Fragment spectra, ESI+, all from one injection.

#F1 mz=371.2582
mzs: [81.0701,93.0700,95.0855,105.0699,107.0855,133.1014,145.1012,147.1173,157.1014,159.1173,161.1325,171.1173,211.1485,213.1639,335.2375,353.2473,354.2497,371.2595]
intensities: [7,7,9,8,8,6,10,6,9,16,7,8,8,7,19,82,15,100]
The ion is C24H35O3+. Class: Steroids and steroid derivatives. tR 3.9 min.
Assigned peaks: 371.2595 C24H35O3+ (precursor); 353.2473 C24H33O2+ (H2O lost); 335.2375 C24H31O+ (2 H2O lost); 213.1639 C16H21+; 211.1485 C16H19+; 171.1173 C13H15+; 161.1325 C12H17+; 159.1173 C12H15+; 157.1014 C12H13+; 147.1173 C11H15+; 145.1012 C11H13+; 133.1014 C10H13+; 107.0855 C8H11+; 105.0699 C8H9+; 95.0855 C7H11+; 93.0700 C7H9+; 81.0701 C6H9+

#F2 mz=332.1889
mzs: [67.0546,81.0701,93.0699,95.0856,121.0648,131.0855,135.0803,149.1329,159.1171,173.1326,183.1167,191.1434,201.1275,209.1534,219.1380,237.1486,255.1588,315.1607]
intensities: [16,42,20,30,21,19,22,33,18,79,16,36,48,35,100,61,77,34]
The ion is C16H30NO4S+. tR 3.8 min.
Assigned peaks: 255.1588 C14H23O4+ (C2H7NS lost); 237.1486 C14H21O3+ (C2H9NOS lost); 219.1380 C14H19O2+; 209.1534 C13H21O2+; 201.1275 C14H17O+; 191.1434 C13H19O+; 183.1167 C14H15+; 173.1326 C13H17+; 159.1171 C12H15+; 149.1329 C11H17+; 135.0803 C9H11O+; 131.0855 C10H11+; 121.0648 C8H9O+; 95.0856 C7H11+; 93.0699 C7H9+; 81.0701 C6H9+; 67.0546 C5H7+

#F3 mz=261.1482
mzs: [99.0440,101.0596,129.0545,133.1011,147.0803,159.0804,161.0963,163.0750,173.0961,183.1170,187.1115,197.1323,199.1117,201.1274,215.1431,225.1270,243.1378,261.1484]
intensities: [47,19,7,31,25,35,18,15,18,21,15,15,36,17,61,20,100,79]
C16H21O3+; most likely C16H20O3 as [M+H]+. No structure assigned. tR 4.3 min.
Chance of each structure: 0.07 CC(O)C=CC1C=CC(=O)C1=CCCCCCC(=O)O as [M+H-H2O]+; 0.05 CC=CCC1C=CC(=O)C1=CCC1CCCC(=O)O1 as [M+H]+; 0.88 other
Assigned peaks: 261.1484 C16H21O3+ (precursor); 243.1378 C16H19O2+ (H2O lost); 225.1270 C16H17O+ (2 H2O lost); 215.1431 C15H19O+ (CH2O2 lost); 201.1274 C14H17O+ (C2H4O2 lost); 199.1117 C14H15O+ (C2H6O2 lost); 197.1323 C15H17+ (CH2O2 + H2O lost); 187.1115 C13H15O+ (C3H6O2 lost); 183.1170 C14H15+ (C2H6O3 lost); 173.0961 C12H13O+ (C4H8O2 lost); 163.0750 C10H11O2+ (C6H10O lost); 161.0963 C11H13O+; 159.0804 C11H11O+; 147.0803 C10H11O+; 133.1011 C10H13+; 129.0545 C6H9O3+; 101.0596 C5H9O2+; 99.0440 C5H7O2+

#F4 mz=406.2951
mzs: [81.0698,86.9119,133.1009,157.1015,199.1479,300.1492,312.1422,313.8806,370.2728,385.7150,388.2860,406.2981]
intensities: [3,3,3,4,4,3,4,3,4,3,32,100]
Not annotated. tR 3.7 min.

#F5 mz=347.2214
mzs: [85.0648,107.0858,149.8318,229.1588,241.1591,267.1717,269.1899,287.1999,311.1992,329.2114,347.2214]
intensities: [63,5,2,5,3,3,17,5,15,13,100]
C21H31O4+; most likely C21H30O4 as [M+H]+. No structure assigned. Class: Steroids and steroid derivatives. tR 4.4 min.
Chance of each structure for C21H30O4 [M+H]+: 0.11 CC(=O)C1CCC2C3=CC(=O)C4CC(O)CCC4(C)C3C(O)CC12C; 0.06 CC(=O)C1CCC2C3=CC(=O)C4CC(O)C(O)CC4(C)C3CCC12C; 0.05 CC(=O)C1CCC2C3C(=O)C=C4CC(O)CCC4(C)C3C(O)CC12C; 0.04 CC(=O)C1CCC2C3CC(O)C4=CC(=O)CC(O)C4(C)C3CCC12C; 0.74 other
Assigned peaks: 347.2214 C21H31O4+ (precursor); 329.2114 C21H29O3+ (H2O lost); 311.1992 C21H27O2+ (2 H2O lost); 287.1999 C19H27O2+ (C2H4O2 lost); 269.1899 C19H25O+ (C2H6O3 lost); 241.1591 C17H21O+; 229.1588 C16H21O+; 107.0858 C8H11+; 85.0648 C5H9O+

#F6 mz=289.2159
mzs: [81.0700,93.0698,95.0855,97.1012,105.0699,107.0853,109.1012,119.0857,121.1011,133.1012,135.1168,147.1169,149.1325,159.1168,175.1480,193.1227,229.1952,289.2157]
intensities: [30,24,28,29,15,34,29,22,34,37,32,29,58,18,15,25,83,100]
The ion is C19H29O2+. tR 4.3 min.
Assigned peaks: 289.2157 C19H29O2+ (precursor); 229.1952 C17H25+ (C2H4O2 lost); 193.1227 C12H17O2+ (C7H12 lost); 175.1480 C13H19+; 159.1168 C12H15+; 149.1325 C11H17+; 147.1169 C11H15+; 135.1168 C10H15+; 133.1012 C10H13+; 121.1011 C9H13+; 119.0857 C9H11+; 109.1012 C8H13+; 107.0853 C8H11+; 105.0699 C8H9+; 97.1012 C7H13+; 95.0855 C7H11+; 93.0698 C7H9+; 81.0700 C6H9+

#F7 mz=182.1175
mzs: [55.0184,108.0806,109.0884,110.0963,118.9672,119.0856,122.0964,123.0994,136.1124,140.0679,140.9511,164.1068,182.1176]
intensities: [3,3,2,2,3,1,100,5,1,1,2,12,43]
The ion is C10H16NO2+. tR 4.1 min.
Assigned peaks: 182.1176 C10H16NO2+ (precursor); 164.1068 C10H14NO+ (H2O lost); 122.0964 C8H12N+ (C2H4O2 lost)

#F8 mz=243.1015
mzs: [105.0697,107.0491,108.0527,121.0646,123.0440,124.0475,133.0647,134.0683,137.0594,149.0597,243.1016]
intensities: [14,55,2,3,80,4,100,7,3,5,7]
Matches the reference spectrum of Equol. Formula C15H14O3, ion [M+H]+, structure Oc1ccc(C2COc3cc(O)ccc3C2)cc1. Class: Phenylpropanoids and polyketides / Isoflavonoids. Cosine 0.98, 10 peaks. tR 4.2 min.
Assigned peaks: 243.1016 C15H15O3+ (precursor); 149.0597 C9H9O2+ from *C1COc2cc(O)ccc2C1; 137.0594 C8H9O2+; 133.0647 C9H9O+; 123.0440 C7H7O2+; 121.0646 C8H9O+; 107.0491 C7H7O+ hydroxybenzyl; 105.0697 C8H9+

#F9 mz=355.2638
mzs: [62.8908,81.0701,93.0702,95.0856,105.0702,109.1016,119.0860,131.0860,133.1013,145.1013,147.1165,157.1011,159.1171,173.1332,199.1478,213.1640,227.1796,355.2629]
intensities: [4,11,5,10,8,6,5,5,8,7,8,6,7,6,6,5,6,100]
The ion is C24H35O2+. Class: Steroids and steroid derivatives. tR 3.8 min.
Assigned peaks: 355.2629 C24H35O2+ (precursor); 227.1796 C17H23+; 213.1640 C16H21+; 199.1478 C15H19+; 173.1332 C13H17+; 159.1171 C12H15+; 157.1011 C12H13+; 147.1165 C11H15+; 145.1013 C11H13+; 133.1013 C10H13+; 131.0860 C10H11+; 119.0860 C9H11+; 109.1016 C8H13+; 105.0702 C8H9+; 95.0856 C7H11+; 93.0702 C7H9+; 81.0701 C6H9+

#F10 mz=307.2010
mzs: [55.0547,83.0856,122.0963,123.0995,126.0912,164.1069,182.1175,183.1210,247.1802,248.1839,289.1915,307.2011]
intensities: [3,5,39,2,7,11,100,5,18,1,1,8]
Best ion formula, uncertain: C17H27N2O3+. tR 4.1 min.
Assigned peaks: 307.2011 C17H27N2O3+ (precursor); 247.1802 C15H23N2O+ (C2H4O2 lost); 182.1175 C10H16NO2+; 164.1069 C10H14NO+; 126.0912 C7H12NO+; 122.0963 C8H12N+; 83.0856 C6H11+

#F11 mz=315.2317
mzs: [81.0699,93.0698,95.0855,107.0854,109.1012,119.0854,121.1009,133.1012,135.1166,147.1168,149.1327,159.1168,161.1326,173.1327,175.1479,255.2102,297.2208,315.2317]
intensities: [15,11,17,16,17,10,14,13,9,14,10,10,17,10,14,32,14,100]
The ion is C21H31O2+. tR 4.3 min.
Assigned peaks: 315.2317 C21H31O2+ (precursor); 297.2208 C21H29O+ (H2O lost); 255.2102 C19H27+ (C2H4O2 lost); 175.1479 C13H19+; 173.1327 C13H17+; 161.1326 C12H17+; 159.1168 C12H15+; 149.1327 C11H17+; 147.1168 C11H15+; 135.1166 C10H15+; 133.1012 C10H13+; 121.1009 C9H13+; 119.0854 C9H11+; 109.1012 C8H13+; 107.0854 C8H11+; 95.0855 C7H11+; 93.0698 C7H9+; 81.0699 C6H9+

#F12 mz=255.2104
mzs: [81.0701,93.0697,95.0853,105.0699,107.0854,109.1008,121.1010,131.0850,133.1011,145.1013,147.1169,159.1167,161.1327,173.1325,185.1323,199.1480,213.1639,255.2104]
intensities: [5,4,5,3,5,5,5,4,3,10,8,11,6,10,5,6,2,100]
The ion is C19H27+. Class: Steroids and steroid derivatives. tR 4.0 min.
Assigned peaks: 255.2104 C19H27+ (precursor); 213.1639 C16H21+ (C3H6 lost); 199.1480 C15H19+ (C4H8 lost); 185.1323 C14H17+ (C5H10 lost); 173.1325 C13H17+ (C6H10 lost); 161.1327 C12H17+ (C7H10 lost); 159.1167 C12H15+ (C7H12 lost); 147.1169 C11H15+; 145.1013 C11H13+; 133.1011 C10H13+; 131.0850 C10H11+; 121.1010 C9H13+; 109.1008 C8H13+; 107.0854 C8H11+; 105.0699 C8H9+; 95.0853 C7H11+; 93.0697 C7H9+; 81.0701 C6H9+

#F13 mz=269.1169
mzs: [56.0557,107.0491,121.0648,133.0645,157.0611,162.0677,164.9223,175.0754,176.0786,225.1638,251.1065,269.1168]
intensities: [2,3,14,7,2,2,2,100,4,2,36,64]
The ion is C17H17O3+. tR 4.1 min.
Chance of each structure: 0.29 Diphenolic acid, CC(CCC(=O)O)(c1ccc(O)cc1)c1ccc(O)cc1 as [M+H-H2O]+; 0.06 CC(=O)C(=Cc1ccc(O)cc1)Cc1ccc(O)cc1 as [M+H]+; 0.65 other
Assigned peaks: 269.1168 C17H17O3+ (precursor); 251.1065 C17H15O2+ (H2O lost); 175.0754 C11H11O2+ (C6H6O lost); 133.0645 C9H9O+; 121.0648 C8H9O+

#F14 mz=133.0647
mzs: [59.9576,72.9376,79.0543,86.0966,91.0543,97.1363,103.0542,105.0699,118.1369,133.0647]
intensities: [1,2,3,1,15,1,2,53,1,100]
The ion is C9H9O+. tR 4.3 min.
Assigned peaks: 133.0647 C9H9O+ (precursor); 105.0699 C8H9+ (CO lost); 91.0543 C7H7+ (C2H2O lost); 79.0543 C6H7+ (C3H2O lost)

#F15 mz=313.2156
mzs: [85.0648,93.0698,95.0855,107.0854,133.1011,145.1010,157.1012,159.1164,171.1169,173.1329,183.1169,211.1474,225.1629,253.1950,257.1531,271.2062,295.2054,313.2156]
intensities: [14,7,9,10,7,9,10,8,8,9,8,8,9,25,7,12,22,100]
The ion is C21H29O2+. tR 4.1 min.
Assigned peaks: 313.2156 C21H29O2+ (precursor); 295.2054 C21H27O+ (H2O lost); 271.2062 C19H27O+ (C2H2O lost); 257.1531 C17H21O2+ (C4H8 lost); 253.1950 C19H25+ (C2H4O2 lost); 225.1629 C17H21+ (C4H8O2 lost); 211.1474 C16H19+; 183.1169 C14H15+; 173.1329 C13H17+; 171.1169 C13H15+; 159.1164 C12H15+; 157.1012 C12H13+; 145.1010 C11H13+; 133.1011 C10H13+; 107.0854 C8H11+; 95.0855 C7H11+; 93.0698 C7H9+; 85.0648 C5H9O+

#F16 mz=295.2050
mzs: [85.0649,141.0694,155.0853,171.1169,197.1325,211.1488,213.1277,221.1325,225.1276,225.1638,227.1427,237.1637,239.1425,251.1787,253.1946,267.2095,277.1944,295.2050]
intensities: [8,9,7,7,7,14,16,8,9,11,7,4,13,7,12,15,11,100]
The ion is C21H27O+. tR 4.1 min.
Assigned peaks: 295.2050 C21H27O+ (precursor); 277.1944 C21H25+ (H2O lost); 267.2095 C20H27+ (CO lost); 253.1946 C19H25+ (C2H2O lost); 251.1787 C19H23+ (C2H4O lost); 239.1425 C17H19O+ (C4H8 lost); 237.1637 C18H21+ (C3H6O lost); 227.1427 C16H19O+ (C5H8 lost); 225.1638 C17H21+ (C4H6O lost); 225.1276 C16H17O+ (C5H10 lost); 221.1325 C17H17+ (C4H10O lost); 213.1277 C15H17O+ (C6H10 lost); 211.1488 C16H19+ (C5H8O lost); 197.1325 C15H17+ (C6H10O lost); 171.1169 C13H15+; 155.0853 C12H11+; 141.0694 C11H9+; 85.0649 C5H9O+

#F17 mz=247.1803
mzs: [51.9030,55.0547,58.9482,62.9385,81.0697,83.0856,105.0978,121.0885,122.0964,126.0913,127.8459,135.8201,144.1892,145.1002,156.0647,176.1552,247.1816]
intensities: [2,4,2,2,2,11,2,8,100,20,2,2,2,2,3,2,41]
The ion is C15H23N2O+. tR 4.1 min.
Assigned peaks: 247.1816 C15H23N2O+ (precursor); 126.0913 C7H12NO+; 122.0964 C8H12N+; 83.0856 C6H11+; 55.0547 C4H7+

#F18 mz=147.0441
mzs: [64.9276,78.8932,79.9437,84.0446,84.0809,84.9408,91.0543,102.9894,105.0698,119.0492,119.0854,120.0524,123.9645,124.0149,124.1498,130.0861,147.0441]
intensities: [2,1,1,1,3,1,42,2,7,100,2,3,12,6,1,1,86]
The ion is C9H7O2+. tR 3.9 min.
Assigned peaks: 147.0441 C9H7O2+ (precursor); 119.0492 C8H7O+ (CO lost); 91.0543 C7H7+ (C2O2 lost)

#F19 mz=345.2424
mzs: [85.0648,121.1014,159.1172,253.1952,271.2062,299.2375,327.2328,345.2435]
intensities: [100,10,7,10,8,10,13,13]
The ion is C22H33O3+. tR 4.0 min.
Assigned peaks: 345.2435 C22H33O3+ (precursor); 327.2328 C22H31O2+ (H2O lost); 299.2375 C21H31O+ (CH2O2 lost); 271.2062 C19H27O+ (C3H6O2 lost); 253.1952 C19H25+ (C3H8O3 lost); 159.1172 C12H15+; 121.1014 C9H13+; 85.0648 C5H9O+

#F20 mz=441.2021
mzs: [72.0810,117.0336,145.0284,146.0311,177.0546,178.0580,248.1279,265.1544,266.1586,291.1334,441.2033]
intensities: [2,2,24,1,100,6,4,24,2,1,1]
C24H28N2O6, seen as [M+H]+. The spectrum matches Diferuloyl putrescine, C(=CC(=O)NCCCCNC(=O)C=Cc1ccc(O)c(OC)c1)c1ccc(O)c(OC)c1 (MSI level 2). (Benzenoids > Phenols). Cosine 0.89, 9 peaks. tR 3.8 min.
Assigned peaks: 441.2033 C24H29N2O6+ (precursor); 291.1334 C15H19N2O4+ from *C(=O)NCCCCNC(=O)C=Cc1ccc(O)c(OC)c1; 265.1544 C14H21N2O3+ from *NCCCCNC(=O)C=Cc1ccc(O)c(OC)c1; 248.1279 C14H18NO3+ from *CCCCNC(=O)C=Cc1ccc(O)c(OC)c1; 177.0546 C10H9O3+ feruloyl acylium; 145.0284 C9H5O2+; 117.0336 C8H5O+

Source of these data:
Organism: Rattus
Acquired on: Q Exactive
Study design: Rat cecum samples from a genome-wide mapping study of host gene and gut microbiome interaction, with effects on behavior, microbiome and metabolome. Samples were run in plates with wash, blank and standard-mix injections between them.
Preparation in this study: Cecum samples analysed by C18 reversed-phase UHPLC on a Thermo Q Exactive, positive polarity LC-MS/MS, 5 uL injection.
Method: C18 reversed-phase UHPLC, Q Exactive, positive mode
Material: cecum
Project: SEED - Rat Cecum
Tags: SEED, CMI, rat, cecum
MassIVE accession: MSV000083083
